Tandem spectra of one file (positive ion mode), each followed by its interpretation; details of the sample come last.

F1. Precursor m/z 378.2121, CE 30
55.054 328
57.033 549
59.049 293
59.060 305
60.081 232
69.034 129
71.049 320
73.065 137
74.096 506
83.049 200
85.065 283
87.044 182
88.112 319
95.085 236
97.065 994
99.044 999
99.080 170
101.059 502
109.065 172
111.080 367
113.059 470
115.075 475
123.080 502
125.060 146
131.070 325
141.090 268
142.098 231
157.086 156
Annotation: Ion formula C17H32NO8+; adduct and structure open. Estimated probability 0.91. Retention time: 1627 s.
Fragment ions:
m/z 55.054 C4H7+
m/z 57.033 C3H5O+
m/z 59.049 C3H7O+
m/z 69.034 C4H5O+
m/z 71.049 C4H7O+
m/z 73.065 C4H9O+
m/z 83.049 C5H7O+
m/z 85.065 C5H9O+
m/z 87.044 C4H7O2+
m/z 95.085 C7H11+
m/z 97.065 C6H9O+
m/z 99.044 C5H7O2+
m/z 99.080 C6H11O+
m/z 101.059 C5H9O2+
m/z 109.065 C7H9O+
m/z 111.080 C7H11O+
m/z 113.059 C6H9O2+
m/z 115.075 C6H11O2+
m/z 123.080 C8H11O+
m/z 125.060 C7H9O2+
m/z 131.070 C6H11O3+
m/z 141.090 C8H13O2+
m/z 157.086 C8H13O3+

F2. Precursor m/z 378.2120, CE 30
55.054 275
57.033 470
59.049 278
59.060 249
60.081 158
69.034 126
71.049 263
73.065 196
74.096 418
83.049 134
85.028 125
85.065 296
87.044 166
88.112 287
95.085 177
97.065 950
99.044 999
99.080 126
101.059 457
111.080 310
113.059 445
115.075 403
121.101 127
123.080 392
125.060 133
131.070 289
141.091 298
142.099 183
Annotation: Ion formula C17H32NO8+; adduct and structure open. Estimated probability 0.91. Retention time: 1633 s.
Fragment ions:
m/z 55.054 C4H7+
m/z 57.033 C3H5O+
m/z 59.049 C3H7O+
m/z 69.034 C4H5O+
m/z 71.049 C4H7O+
m/z 73.065 C4H9O+
m/z 83.049 C5H7O+
m/z 85.028 C4H5O2+
m/z 85.065 C5H9O+
m/z 87.044 C4H7O2+
m/z 95.085 C7H11+
m/z 97.065 C6H9O+
m/z 99.044 C5H7O2+
m/z 99.080 C6H11O+
m/z 101.059 C5H9O2+
m/z 111.080 C7H11O+
m/z 113.059 C6H9O2+
m/z 115.075 C6H11O2+
m/z 121.101 C9H13+
m/z 123.080 C8H11O+
m/z 125.060 C7H9O2+
m/z 131.070 C6H11O3+
m/z 141.091 C8H13O2+

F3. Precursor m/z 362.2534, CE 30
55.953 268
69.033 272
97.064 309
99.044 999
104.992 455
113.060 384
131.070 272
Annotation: Ion formula C18H36NO6+; adduct and structure open. Estimated probability 0.93. Retention time: 1629 s.
Fragment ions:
m/z 69.033 C4H5O+
m/z 97.064 C6H9O+
m/z 99.044 C5H7O2+
m/z 113.060 C6H9O2+
m/z 131.070 C6H11O3+

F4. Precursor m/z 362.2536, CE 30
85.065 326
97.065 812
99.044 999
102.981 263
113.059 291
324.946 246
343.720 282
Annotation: Ion formula C18H36NO6+; adduct and structure open. Estimated probability 0.93. Retention time: 1635 s.
Fragment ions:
m/z 85.065 C5H9O+
m/z 97.065 C6H9O+
m/z 99.044 C5H7O2+
m/z 113.059 C6H9O2+

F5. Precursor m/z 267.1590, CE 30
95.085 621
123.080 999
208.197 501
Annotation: Ion formula C15H23O4+; adduct and structure open. Estimated probability 0.98. Retention time: 1634 s.
Possible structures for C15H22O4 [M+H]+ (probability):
Trichodermarin A, CC1=CC23OC4CC(O)C(C)(C4(CO)O2)C3(C)CC1 (0.18)
none of these (0.82)
Fragment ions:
m/z 95.085 C7H11+
m/z 123.080 C8H11O+

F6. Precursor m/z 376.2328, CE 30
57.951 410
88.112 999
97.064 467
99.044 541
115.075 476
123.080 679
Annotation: Tentative composition C18H34NO7+. Estimated probability 0.67. Retention time: 1625 s.
Fragment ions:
m/z 88.112 C5H14N+
m/z 97.064 C6H9O+
m/z 99.044 C5H7O2+
m/z 115.075 C6H11O2+
m/z 123.080 C8H11O+

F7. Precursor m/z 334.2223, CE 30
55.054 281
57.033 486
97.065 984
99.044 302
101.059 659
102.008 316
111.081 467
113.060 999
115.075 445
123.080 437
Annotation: Ion formula C16H32NO6+; adduct and structure open. Estimated probability 0.96. Retention time: 1631 s.
Fragment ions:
m/z 55.054 C4H7+
m/z 57.033 C3H5O+
m/z 97.065 C6H9O+
m/z 99.044 C5H7O2+
m/z 101.059 C5H9O2+
m/z 111.081 C7H11O+
m/z 113.060 C6H9O2+
m/z 115.075 C6H11O2+
m/z 123.080 C8H11O+

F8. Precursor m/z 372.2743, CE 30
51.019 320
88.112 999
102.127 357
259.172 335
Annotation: Ion formula C20H38NO5+; adduct and structure open. Estimated probability 0.96. Retention time: 1626 s.
Fragment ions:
m/z 88.112 C5H14N+
m/z 102.127 C6H16N+

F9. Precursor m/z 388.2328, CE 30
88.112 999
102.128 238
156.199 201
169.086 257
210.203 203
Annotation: Ion formula C19H34NO7+; adduct and structure open. Estimated probability 0.90. Retention time: 1624 s.
Fragment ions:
m/z 88.112 C5H14N+
m/z 102.128 C6H16N+
m/z 169.086 C9H13O3+

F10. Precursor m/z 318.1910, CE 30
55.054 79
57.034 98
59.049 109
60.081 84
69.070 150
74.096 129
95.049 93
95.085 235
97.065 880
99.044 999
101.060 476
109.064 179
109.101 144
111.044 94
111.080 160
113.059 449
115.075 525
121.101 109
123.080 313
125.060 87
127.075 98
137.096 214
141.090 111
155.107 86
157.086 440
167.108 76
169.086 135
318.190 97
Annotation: Ion formula C15H28NO6+; adduct and structure open. Estimated probability 0.94. Retention time: 1629 s.
Fragment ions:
m/z 55.054 C4H7+
m/z 57.034 C3H5O+
m/z 59.049 C3H7O+
m/z 69.070 C5H9+
m/z 95.049 C6H7O+
m/z 95.085 C7H11+
m/z 97.065 C6H9O+
m/z 99.044 C5H7O2+
m/z 101.060 C5H9O2+
m/z 109.064 C7H9O+
m/z 109.101 C8H13+
m/z 111.044 C6H7O2+
m/z 111.080 C7H11O+
m/z 113.059 C6H9O2+
m/z 115.075 C6H11O2+
m/z 121.101 C9H13+
m/z 123.080 C8H11O+
m/z 125.060 C7H9O2+
m/z 127.075 C7H11O2+
m/z 137.096 C9H13O+
m/z 141.090 C8H13O2+
m/z 155.107 C9H15O2+
m/z 157.086 C8H13O3+
m/z 169.086 C9H13O3+
m/z 318.190 C15H28NO6+ precursor

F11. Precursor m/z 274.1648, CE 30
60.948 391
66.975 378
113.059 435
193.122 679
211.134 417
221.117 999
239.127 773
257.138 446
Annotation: C13H24NO5+; most likely C13H20O5 as [M+NH4]+. No structure assigned. Estimated probability 0.97. Retention time: 1633 s.
Fragment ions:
m/z 113.059 C6H9O2+
m/z 193.122 C12H17O2+ loss of CH7NO3
m/z 221.117 C13H17O3+ loss of 2 H2O + NH3
m/z 239.127 C13H19O4+ loss of H2O + NH3
m/z 257.138 C13H21O5+ loss of NH3

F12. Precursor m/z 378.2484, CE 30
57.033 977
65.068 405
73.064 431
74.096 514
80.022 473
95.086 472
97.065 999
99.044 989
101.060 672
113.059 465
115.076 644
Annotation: Ion formula C18H36NO7+; adduct and structure open. Estimated probability 0.90. Retention time: 1631 s.
Fragment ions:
m/z 57.033 C3H5O+
m/z 73.064 C4H9O+
m/z 95.086 C7H11+
m/z 97.065 C6H9O+
m/z 99.044 C5H7O2+
m/z 101.060 C5H9O2+
m/z 113.059 C6H9O2+
m/z 115.076 C6H11O2+

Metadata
Source: Caenorhabditis elegans
MS platform: Thermo Orbitrap ID-X Tribrid
Study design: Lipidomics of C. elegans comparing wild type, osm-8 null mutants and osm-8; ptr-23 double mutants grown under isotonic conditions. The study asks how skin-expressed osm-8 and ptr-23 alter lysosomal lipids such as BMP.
Medium: NGM plates with OP50, 51 mM NaCl
Method: positive mode lipidomics, C18
Time: day 1 adult
Material: whole worms (day 1 adults)
Genotype: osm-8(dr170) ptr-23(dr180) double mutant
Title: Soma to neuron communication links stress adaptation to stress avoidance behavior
